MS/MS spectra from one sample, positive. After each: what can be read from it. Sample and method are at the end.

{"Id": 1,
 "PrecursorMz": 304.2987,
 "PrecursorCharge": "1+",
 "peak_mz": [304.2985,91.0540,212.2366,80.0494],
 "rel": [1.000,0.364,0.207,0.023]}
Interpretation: Composition C21H38N+; not identified further. Class: Benzene and substituted derivatives. Elutes at 10.2 min.
Fragment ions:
  304.2985 C21H38N+ (precursor)
  212.2366 C14H30N+ (loss of C7H8)
  91.0540 C7H7+
  80.0494 C5H6N+

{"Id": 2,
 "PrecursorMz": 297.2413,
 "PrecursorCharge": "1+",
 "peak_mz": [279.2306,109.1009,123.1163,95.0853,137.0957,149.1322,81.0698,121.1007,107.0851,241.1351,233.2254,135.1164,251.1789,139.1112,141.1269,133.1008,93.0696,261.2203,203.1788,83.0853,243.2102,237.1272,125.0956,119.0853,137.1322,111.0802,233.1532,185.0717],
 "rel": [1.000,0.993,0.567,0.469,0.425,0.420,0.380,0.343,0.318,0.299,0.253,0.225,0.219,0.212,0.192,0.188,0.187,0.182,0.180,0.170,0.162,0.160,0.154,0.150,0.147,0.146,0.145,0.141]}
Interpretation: Composition C18H33O3+; not identified further. Elutes at 10.2 min.
Fragment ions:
  279.2306 C18H31O2+ (loss of H2O)
  261.2203 C18H29O+ (loss of 2 H2O)
  243.2102 C18H27+ (loss of 3 H2O)
  233.2254 C17H29+ (loss of CH2O2 + H2O)
  203.1788 C15H23+ (loss of C3H10O3)
  149.1322 C11H17+
  141.1269 C9H17O+
  139.1112 C9H15O+
  137.1322 C10H17+
  137.0957 C9H13O+
  135.1164 C10H15+
  125.0956 C8H13O+
  123.1163 C9H15+
  119.0853 C9H11+
  111.0802 C7H11O+
  109.1009 C8H13+
  107.0851 C8H11+
  95.0853 C7H11+
  93.0696 C7H9+
  83.0853 C6H11+
  81.0698 C6H9+

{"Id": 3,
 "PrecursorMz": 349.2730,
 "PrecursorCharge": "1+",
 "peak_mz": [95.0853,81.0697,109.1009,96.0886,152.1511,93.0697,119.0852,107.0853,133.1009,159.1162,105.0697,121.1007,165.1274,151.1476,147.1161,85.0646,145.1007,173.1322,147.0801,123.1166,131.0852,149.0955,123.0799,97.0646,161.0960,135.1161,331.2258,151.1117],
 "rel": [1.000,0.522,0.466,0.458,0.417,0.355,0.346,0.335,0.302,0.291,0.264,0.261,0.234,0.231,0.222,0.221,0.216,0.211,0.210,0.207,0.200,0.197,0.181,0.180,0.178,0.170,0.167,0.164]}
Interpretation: Composition C22H37O3+; not identified further. Elutes at 10.2 min.
Fragment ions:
  173.1322 C13H17+
  165.1274 C11H17O+
  161.0960 C11H13O+
  159.1162 C12H15+
  151.1476 C11H19+
  151.1117 C10H15O+
  149.0955 C10H13O+
  147.1161 C11H15+
  147.0801 C10H11O+
  135.1161 C10H15+
  131.0852 C10H11+
  123.1166 C9H15+
  123.0799 C8H11O+
  119.0852 C9H11+
  109.1009 C8H13+
  107.0853 C8H11+
  105.0697 C8H9+
  97.0646 C6H9O+
  95.0853 C7H11+
  93.0697 C7H9+
  85.0646 C5H9O+
  81.0697 C6H9+

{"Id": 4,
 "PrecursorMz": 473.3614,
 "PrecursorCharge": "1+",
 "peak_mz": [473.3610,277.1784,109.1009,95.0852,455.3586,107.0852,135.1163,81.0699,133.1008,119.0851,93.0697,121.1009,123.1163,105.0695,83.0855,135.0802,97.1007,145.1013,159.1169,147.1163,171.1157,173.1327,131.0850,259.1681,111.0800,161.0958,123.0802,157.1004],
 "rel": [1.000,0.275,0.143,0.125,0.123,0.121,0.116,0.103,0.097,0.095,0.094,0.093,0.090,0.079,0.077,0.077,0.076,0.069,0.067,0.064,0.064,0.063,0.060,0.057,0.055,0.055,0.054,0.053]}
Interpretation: Composition C30H49O4+; not identified further. Elutes at 10.2 min.
Fragment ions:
  473.3610 C30H49O4+ (precursor)
  277.1784 C17H25O3+
  259.1681 C17H23O2+
  173.1327 C13H17+
  171.1157 C13H15+
  161.0958 C11H13O+
  159.1169 C12H15+
  157.1004 C12H13+
  147.1163 C11H15+
  135.1163 C10H15+
  135.0802 C9H11O+
  131.0850 C10H11+
  123.1163 C9H15+
  123.0802 C8H11O+
  119.0851 C9H11+
  111.0800 C7H11O+
  109.1009 C8H13+
  107.0852 C8H11+
  105.0695 C8H9+
  97.1007 C7H13+
  95.0852 C7H11+
  93.0697 C7H9+
  83.0855 C6H11+
  81.0699 C6H9+

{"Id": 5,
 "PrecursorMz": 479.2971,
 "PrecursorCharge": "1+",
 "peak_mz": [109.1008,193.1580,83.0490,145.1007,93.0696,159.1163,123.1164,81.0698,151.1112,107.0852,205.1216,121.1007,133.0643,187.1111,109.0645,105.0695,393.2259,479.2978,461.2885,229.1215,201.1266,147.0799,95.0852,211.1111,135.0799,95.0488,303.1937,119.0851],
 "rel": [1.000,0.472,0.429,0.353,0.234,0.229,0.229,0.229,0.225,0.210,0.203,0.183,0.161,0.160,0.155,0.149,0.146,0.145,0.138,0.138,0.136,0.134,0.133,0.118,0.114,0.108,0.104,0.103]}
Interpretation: Composition C27H43O7+; not identified further. Elutes at 10.3 min.
Fragment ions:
  479.2978 C27H43O7+ (precursor)
  461.2885 C27H41O6+ (loss of H2O)
  393.2259 C22H33O6+ (loss of C5H10O)
  303.1937 C19H27O3+
  229.1215 C15H17O2+
  211.1111 C15H15O+
  205.1216 C13H17O2+
  201.1266 C14H17O+
  193.1580 C13H21O+
  187.1111 C13H15O+
  159.1163 C12H15+
  151.1112 C10H15O+
  147.0799 C10H11O+
  135.0799 C9H11O+
  133.0643 C9H9O+
  123.1164 C9H15+
  119.0851 C9H11+
  109.1008 C8H13+
  109.0645 C7H9O+
  107.0852 C8H11+
  105.0695 C8H9+
  95.0852 C7H11+
  95.0488 C6H7O+
  93.0696 C7H9+
  83.0490 C5H7O+
  81.0698 C6H9+

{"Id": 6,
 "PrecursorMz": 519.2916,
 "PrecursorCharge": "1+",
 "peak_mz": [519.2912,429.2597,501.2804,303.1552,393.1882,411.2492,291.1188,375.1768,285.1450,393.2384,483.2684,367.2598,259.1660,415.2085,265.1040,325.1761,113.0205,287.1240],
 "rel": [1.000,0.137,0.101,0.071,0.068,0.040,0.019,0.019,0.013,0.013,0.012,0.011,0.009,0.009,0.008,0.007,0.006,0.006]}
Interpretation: Ion C27H44NaO8+, likely [M+Na]+ of C27H44O8; structure open. Elutes at 10.3 min.
Fragment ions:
  519.2912 C27H44NaO8+ (precursor)
  501.2804 C27H42NaO7+ (loss of H2O)
  429.2597 C24H38NaO5+ (loss of C3H6O3)
  415.2085 C22H32NaO6+
  411.2492 C24H36NaO4+
  375.1768 C19H28NaO6+
  367.2598 C23H36NaO2+
  325.1761 C19H26NaO3+
  303.1552 C16H24NaO4+
  291.1188 C14H20NaO5+
  287.1240 C15H20NaO4+
  285.1450 C16H22NaO3+
  265.1040 C12H18NaO5+
  259.1660 C15H24NaO2+
  113.0205 C3H6NaO3+

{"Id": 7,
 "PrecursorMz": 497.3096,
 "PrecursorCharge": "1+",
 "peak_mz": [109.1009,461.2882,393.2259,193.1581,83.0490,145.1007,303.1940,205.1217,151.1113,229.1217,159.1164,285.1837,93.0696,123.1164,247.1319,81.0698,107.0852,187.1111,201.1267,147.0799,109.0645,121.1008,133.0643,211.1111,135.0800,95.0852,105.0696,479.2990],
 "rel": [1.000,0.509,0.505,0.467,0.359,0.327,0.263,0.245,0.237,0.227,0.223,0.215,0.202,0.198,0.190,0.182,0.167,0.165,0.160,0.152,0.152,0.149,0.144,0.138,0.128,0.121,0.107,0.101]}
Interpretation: Composition C27H45O8+; not identified further. Elutes at 10.3 min.
Fragment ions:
  479.2990 C27H43O7+ (loss of H2O)
  461.2882 C27H41O6+ (loss of 2 H2O)
  393.2259 C22H33O6+
  303.1940 C19H27O3+
  247.1319 C15H19O3+
  229.1217 C15H17O2+
  211.1111 C15H15O+
  205.1217 C13H17O2+
  201.1267 C14H17O+
  193.1581 C13H21O+
  187.1111 C13H15O+
  159.1164 C12H15+
  151.1113 C10H15O+
  147.0799 C10H11O+
  135.0800 C9H11O+
  133.0643 C9H9O+
  123.1164 C9H15+
  109.1009 C8H13+
  109.0645 C7H9O+
  107.0852 C8H11+
  105.0696 C8H9+
  95.0852 C7H11+
  93.0696 C7H9+
  83.0490 C5H7O+
  81.0698 C6H9+

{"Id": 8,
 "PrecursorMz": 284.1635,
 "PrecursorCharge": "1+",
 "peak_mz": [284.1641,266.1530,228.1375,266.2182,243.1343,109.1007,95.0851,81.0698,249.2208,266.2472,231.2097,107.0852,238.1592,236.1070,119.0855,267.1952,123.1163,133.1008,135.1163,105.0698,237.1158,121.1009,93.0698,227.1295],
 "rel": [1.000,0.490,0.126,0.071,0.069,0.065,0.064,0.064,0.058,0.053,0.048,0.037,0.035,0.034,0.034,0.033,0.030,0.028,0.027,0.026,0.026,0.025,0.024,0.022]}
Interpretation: Ion C18H22NO2+, likely [M+H]+ of C18H21NO2; structure open. Elutes at 10.3 min.
Fragment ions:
  284.1641 C18H22NO2+ (precursor)
  266.1530 C18H20NO+ (loss of H2O)
  238.1592 C17H20N+ (loss of CH2O2)
  236.1070 C16H14NO+ (loss of C2H8O)
  228.1375 C15H18NO+ (loss of C3H4O)
  135.1163 C10H15+
  123.1163 C9H15+
  119.0855 C9H11+
  109.1007 C8H13+
  107.0852 C8H11+
  105.0698 C8H9+
  95.0851 C7H11+
  93.0698 C7H9+
  81.0698 C6H9+

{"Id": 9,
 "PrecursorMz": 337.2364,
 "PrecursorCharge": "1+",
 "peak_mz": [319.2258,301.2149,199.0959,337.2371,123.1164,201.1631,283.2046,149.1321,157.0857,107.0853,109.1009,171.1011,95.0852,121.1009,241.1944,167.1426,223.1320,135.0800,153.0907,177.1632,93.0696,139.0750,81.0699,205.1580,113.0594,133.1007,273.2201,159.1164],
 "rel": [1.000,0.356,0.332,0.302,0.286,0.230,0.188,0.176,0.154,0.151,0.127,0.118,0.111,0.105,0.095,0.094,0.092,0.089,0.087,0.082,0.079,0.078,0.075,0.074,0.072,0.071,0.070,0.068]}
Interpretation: Composition C20H33O4+; not identified further. Elutes at 10.3 min.
Fragment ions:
  337.2371 C20H33O4+ (precursor)
  319.2258 C20H31O3+ (loss of H2O)
  301.2149 C20H29O2+ (loss of 2 H2O)
  283.2046 C20H27O+ (loss of 3 H2O)
  273.2201 C19H29O+ (loss of CH2O2 + H2O)
  241.1944 C18H25+ (loss of C2H8O4)
  223.1320 C13H19O3+
  205.1580 C14H21O+
  201.1631 C15H21+
  199.0959 C10H15O4+
  177.1632 C13H21+
  171.1011 C9H15O3+
  167.1426 C11H19O+
  159.1164 C12H15+
  157.0857 C8H13O3+
  153.0907 C9H13O2+
  149.1321 C11H17+
  139.0750 C8H11O2+
  135.0800 C9H11O+
  123.1164 C9H15+
  113.0594 C6H9O2+
  109.1009 C8H13+
  107.0853 C8H11+
  95.0852 C7H11+
  93.0696 C7H9+
  81.0699 C6H9+

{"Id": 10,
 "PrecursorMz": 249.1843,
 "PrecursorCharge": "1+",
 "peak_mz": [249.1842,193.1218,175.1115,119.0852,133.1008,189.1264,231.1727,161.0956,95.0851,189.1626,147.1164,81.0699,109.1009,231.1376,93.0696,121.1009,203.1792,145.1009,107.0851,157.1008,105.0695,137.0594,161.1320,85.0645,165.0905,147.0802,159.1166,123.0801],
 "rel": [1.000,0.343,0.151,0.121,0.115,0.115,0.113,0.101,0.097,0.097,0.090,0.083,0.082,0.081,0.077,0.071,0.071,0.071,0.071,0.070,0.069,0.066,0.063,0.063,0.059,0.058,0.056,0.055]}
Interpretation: Composition C16H25O2+; not identified further. Elutes at 10.3 min.
Fragment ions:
  249.1842 C16H25O2+ (precursor)
  231.1727 C16H23O+ (loss of H2O)
  203.1792 C15H23+ (loss of CH2O2)
  193.1218 C12H17O2+ (loss of C4H8)
  189.1626 C14H21+ (loss of C2H4O2)
  189.1264 C13H17O+ (loss of C3H8O)
  175.1115 C12H15O+ (loss of C4H10O)
  165.0905 C10H13O2+ (loss of C6H12)
  161.1320 C12H17+ (loss of C4H8O2)
  161.0956 C11H13O+ (loss of C5H12O)
  159.1166 C12H15+ (loss of C4H10O2)
  147.1164 C11H15+
  147.0802 C10H11O+
  137.0594 C8H9O2+
  123.0801 C8H11O+
  119.0852 C9H11+
  109.1009 C8H13+
  107.0851 C8H11+
  105.0695 C8H9+
  95.0851 C7H11+
  93.0696 C7H9+
  85.0645 C5H9O+
  81.0699 C6H9+

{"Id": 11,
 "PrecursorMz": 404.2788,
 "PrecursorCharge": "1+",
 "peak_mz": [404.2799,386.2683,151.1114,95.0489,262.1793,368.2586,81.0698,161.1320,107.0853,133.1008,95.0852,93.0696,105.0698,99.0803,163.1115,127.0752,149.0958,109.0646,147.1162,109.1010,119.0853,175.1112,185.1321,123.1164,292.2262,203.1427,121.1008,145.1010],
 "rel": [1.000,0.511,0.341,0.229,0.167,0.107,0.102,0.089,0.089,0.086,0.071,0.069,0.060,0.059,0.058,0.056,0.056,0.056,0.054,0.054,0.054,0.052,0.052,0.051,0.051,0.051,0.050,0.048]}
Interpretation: Composition C24H38NO4+; not identified further. Elutes at 10.3 min.
Fragment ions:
  404.2799 C24H38NO4+ (precursor)
  386.2683 C24H36NO3+ (loss of H2O)
  368.2586 C24H34NO2+ (loss of 2 H2O)
  292.2262 C18H30NO2+
  262.1793 C16H24NO2+
  203.1427 C14H19O+
  185.1321 C14H17+
  175.1112 C12H15O+
  163.1115 C11H15O+
  161.1320 C12H17+
  151.1114 C10H15O+
  149.0958 C10H13O+
  147.1162 C11H15+
  127.0752 C7H11O2+
  123.1164 C9H15+
  119.0853 C9H11+
  109.1010 C8H13+
  109.0646 C7H9O+
  107.0853 C8H11+
  105.0698 C8H9+
  99.0803 C6H11O+
  95.0852 C7H11+
  95.0489 C6H7O+
  93.0696 C7H9+
  81.0698 C6H9+

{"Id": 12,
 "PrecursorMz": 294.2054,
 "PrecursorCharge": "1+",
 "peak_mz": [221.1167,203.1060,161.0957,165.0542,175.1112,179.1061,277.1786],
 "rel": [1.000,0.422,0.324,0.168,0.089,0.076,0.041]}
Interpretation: Composition C17H28NO3+; not identified further. Class: Benzene and substituted derivatives. Elutes at 10.4 min.
Fragment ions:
  277.1786 C17H25O3+ (loss of NH3)
  221.1167 C13H17O3+ (loss of C4H11N)
  179.1061 C11H15O2+
  175.1112 C12H15O+
  165.0542 C9H9O3+
  161.0957 C11H13O+

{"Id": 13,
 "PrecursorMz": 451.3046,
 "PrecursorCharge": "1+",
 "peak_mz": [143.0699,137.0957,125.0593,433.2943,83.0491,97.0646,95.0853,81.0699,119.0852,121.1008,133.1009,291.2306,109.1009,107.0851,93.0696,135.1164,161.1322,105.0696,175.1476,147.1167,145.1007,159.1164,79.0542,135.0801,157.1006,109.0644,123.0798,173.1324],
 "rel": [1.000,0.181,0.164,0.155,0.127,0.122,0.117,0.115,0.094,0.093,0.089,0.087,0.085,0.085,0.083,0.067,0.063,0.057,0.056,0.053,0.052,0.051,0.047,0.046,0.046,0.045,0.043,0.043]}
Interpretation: Composition C26H43O6+; not identified further. Elutes at 10.4 min.
Fragment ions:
  433.2943 C26H41O5+ (loss of H2O)
  291.2306 C19H31O2+
  175.1476 C13H19+
  173.1324 C13H17+
  161.1322 C12H17+
  159.1164 C12H15+
  157.1006 C12H13+
  147.1167 C11H15+
  143.0699 C7H11O3+
  137.0957 C9H13O+
  135.1164 C10H15+
  135.0801 C9H11O+
  125.0593 C7H9O2+
  123.0798 C8H11O+
  119.0852 C9H11+
  109.1009 C8H13+
  109.0644 C7H9O+
  107.0851 C8H11+
  105.0696 C8H9+
  97.0646 C6H9O+
  95.0853 C7H11+
  93.0696 C7H9+
  83.0491 C5H7O+
  81.0699 C6H9+
  79.0542 C6H7+

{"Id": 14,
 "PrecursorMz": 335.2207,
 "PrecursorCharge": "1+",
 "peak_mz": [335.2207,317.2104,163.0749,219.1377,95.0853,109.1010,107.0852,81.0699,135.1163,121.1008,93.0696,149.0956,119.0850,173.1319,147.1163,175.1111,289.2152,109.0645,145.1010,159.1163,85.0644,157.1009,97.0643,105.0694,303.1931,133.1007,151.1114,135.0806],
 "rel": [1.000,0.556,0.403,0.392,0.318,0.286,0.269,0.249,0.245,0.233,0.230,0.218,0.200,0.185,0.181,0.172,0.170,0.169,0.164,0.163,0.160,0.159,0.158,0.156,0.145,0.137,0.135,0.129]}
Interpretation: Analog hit: FA 18:2;O3 | [M+H-2H2O]+ | delta +42.0106 | +C2H2O. That gives C20H31O4+. The link is tentative. Elutes at 10.4 min.
Fragment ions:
  335.2207 C20H31O4+ (precursor)
  317.2104 C20H29O3+ (loss of H2O)
  289.2152 C19H29O2+ (loss of CH2O2)
  175.1111 C12H15O+
  173.1319 C13H17+
  163.0749 C10H11O2+
  159.1163 C12H15+
  151.1114 C10H15O+
  149.0956 C10H13O+
  147.1163 C11H15+
  135.1163 C10H15+
  135.0806 C9H11O+
  119.0850 C9H11+
  109.1010 C8H13+
  109.0645 C7H9O+
  107.0852 C8H11+
  105.0694 C8H9+
  97.0643 C6H9O+
  95.0853 C7H11+
  93.0696 C7H9+
  81.0699 C6H9+

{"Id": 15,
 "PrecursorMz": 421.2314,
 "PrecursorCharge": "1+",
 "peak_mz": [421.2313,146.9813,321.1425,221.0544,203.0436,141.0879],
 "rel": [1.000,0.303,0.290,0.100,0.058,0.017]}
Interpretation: Ion C18H39NaO7P+, likely [M+Na]+ of C18H39O7P; structure open. Class: Organic phosphoric acids and derivatives. Elutes at 10.4 min.
Ranked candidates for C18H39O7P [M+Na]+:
  Tri(butoxyethyl)phosphate, CCCCOCCOP(=O)(OCCOCCCC)OCCOCCCC, p=0.17
  other, p=0.83
Fragment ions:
  421.2313 C18H39NaO7P+ (precursor)
  321.1425 C12H27NaO6P+
  221.0544 C6H15NaO5P+
  203.0436 C6H13NaO4P+
  146.9813 C2H5NaO4P+
  141.0879 C6H14NaO2+

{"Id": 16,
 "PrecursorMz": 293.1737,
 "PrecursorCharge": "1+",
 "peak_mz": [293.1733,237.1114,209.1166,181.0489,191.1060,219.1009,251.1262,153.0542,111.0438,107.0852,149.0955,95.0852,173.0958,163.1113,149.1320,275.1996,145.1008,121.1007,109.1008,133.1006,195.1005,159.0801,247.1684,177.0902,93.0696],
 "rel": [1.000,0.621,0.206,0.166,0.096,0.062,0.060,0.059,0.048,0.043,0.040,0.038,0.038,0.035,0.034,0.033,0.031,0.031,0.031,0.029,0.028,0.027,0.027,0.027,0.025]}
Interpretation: Ion C17H25O4+, likely [M+H]+ of C17H24O4; structure open. Elutes at 10.4 min.
Fragment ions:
  293.1733 C17H25O4+ (precursor)
  251.1262 C14H19O4+ (loss of C3H6)
  247.1684 C16H23O2+ (loss of CH2O2)
  237.1114 C13H17O4+ (loss of C4H8)
  219.1009 C13H15O3+ (loss of C4H10O)
  209.1166 C12H17O3+ (loss of C5H8O)
  195.1005 C11H15O3+ (loss of C6H10O)
  191.1060 C12H15O2+
  181.0489 C9H9O4+
  177.0902 C11H13O2+
  173.0958 C12H13O+
  163.1113 C11H15O+
  159.0801 C11H11O+
  153.0542 C8H9O3+
  149.1320 C11H17+
  149.0955 C10H13O+
  111.0438 C6H7O2+
  109.1008 C8H13+
  107.0852 C8H11+
  95.0852 C7H11+
  93.0696 C7H9+

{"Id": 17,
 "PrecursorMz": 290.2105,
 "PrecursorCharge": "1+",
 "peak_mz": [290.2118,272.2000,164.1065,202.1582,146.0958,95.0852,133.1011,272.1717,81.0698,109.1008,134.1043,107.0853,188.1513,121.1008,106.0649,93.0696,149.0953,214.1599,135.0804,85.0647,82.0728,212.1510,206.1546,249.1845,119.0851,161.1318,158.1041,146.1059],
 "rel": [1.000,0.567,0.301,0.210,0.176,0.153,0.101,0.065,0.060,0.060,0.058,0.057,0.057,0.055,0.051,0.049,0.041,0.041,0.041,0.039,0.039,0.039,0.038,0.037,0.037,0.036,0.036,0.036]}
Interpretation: Ion C18H28NO2+, likely [M+H]+ of C18H27NO2; structure open. Elutes at 10.4 min.
Ranked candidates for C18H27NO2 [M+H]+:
  Alifedrine, CC(NCCC(=O)C1CCCCC1)C(O)c1ccccc1, p=0.10
  other, p=0.90
Fragment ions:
  290.2118 C18H28NO2+ (precursor)
  272.2000 C18H26NO+ (loss of H2O)
  249.1845 C16H25O2+ (loss of C2H3N)
  202.1582 C14H20N+ (loss of C4H8O2)
  164.1065 C10H14NO+
  161.1318 C12H17+
  149.0953 C10H13O+
  146.0958 C10H12N+
  135.0804 C9H11O+
  119.0851 C9H11+
  109.1008 C8H13+
  107.0853 C8H11+
  106.0649 C7H8N+
  95.0852 C7H11+
  93.0696 C7H9+
  85.0647 C5H9O+
  81.0698 C6H9+

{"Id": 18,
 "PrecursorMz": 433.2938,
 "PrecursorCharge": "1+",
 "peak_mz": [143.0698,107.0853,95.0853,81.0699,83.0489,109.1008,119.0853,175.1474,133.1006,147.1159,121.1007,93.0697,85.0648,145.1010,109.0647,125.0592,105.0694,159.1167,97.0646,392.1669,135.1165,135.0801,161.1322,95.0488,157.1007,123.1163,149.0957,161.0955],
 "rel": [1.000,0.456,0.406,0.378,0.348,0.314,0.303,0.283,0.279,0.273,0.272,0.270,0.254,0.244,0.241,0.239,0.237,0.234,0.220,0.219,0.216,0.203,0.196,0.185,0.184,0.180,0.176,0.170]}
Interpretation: Composition C26H41O5+; not identified further. Elutes at 10.4 min.
Fragment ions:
  175.1474 C13H19+
  161.1322 C12H17+
  161.0955 C11H13O+
  159.1167 C12H15+
  157.1007 C12H13+
  149.0957 C10H13O+
  147.1159 C11H15+
  143.0698 C7H11O3+
  135.1165 C10H15+
  135.0801 C9H11O+
  125.0592 C7H9O2+
  123.1163 C9H15+
  119.0853 C9H11+
  109.1008 C8H13+
  109.0647 C7H9O+
  107.0853 C8H11+
  105.0694 C8H9+
  97.0646 C6H9O+
  95.0853 C7H11+
  95.0488 C6H7O+
  93.0697 C7H9+
  85.0648 C5H9O+
  83.0489 C5H7O+
  81.0699 C6H9+

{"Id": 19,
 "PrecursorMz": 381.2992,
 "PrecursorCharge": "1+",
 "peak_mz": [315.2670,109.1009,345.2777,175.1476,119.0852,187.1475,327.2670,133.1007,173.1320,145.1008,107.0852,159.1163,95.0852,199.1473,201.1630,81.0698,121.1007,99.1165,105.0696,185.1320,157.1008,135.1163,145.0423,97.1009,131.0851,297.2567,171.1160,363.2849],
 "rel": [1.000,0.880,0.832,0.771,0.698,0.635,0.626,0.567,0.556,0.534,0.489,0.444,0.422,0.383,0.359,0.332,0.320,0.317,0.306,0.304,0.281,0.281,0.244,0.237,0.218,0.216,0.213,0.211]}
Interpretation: Composition C23H41O4+; not identified further. Elutes at 10.4 min.
Fragment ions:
  345.2777 C23H37O2+ (loss of 2 H2O)
  327.2670 C23H35O+ (loss of 3 H2O)
  315.2670 C22H35O+ (loss of CH6O3)
  297.2567 C22H33+ (loss of CH8O4)
  201.1630 C15H21+
  199.1473 C15H19+
  187.1475 C14H19+
  185.1320 C14H17+
  175.1476 C13H19+
  173.1320 C13H17+
  171.1160 C13H15+
  159.1163 C12H15+
  157.1008 C12H13+
  135.1163 C10H15+
  131.0851 C10H11+
  119.0852 C9H11+
  109.1009 C8H13+
  107.0852 C8H11+
  105.0696 C8H9+
  99.1165 C7H15+
  97.1009 C7H13+
  95.0852 C7H11+
  81.0698 C6H9+

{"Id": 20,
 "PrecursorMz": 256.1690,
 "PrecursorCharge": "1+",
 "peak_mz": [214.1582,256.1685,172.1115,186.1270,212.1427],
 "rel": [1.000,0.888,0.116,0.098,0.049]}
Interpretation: Composition C17H22NO+; not identified further. Elutes at 10.4 min.
Fragment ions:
  256.1685 C17H22NO+ (precursor)
  214.1582 C15H20N+ (loss of C2H2O)
  212.1427 C15H18N+ (loss of C2H4O)
  186.1270 C13H16N+ (loss of C4H6O)
  172.1115 C12H14N+ (loss of C5H8O)
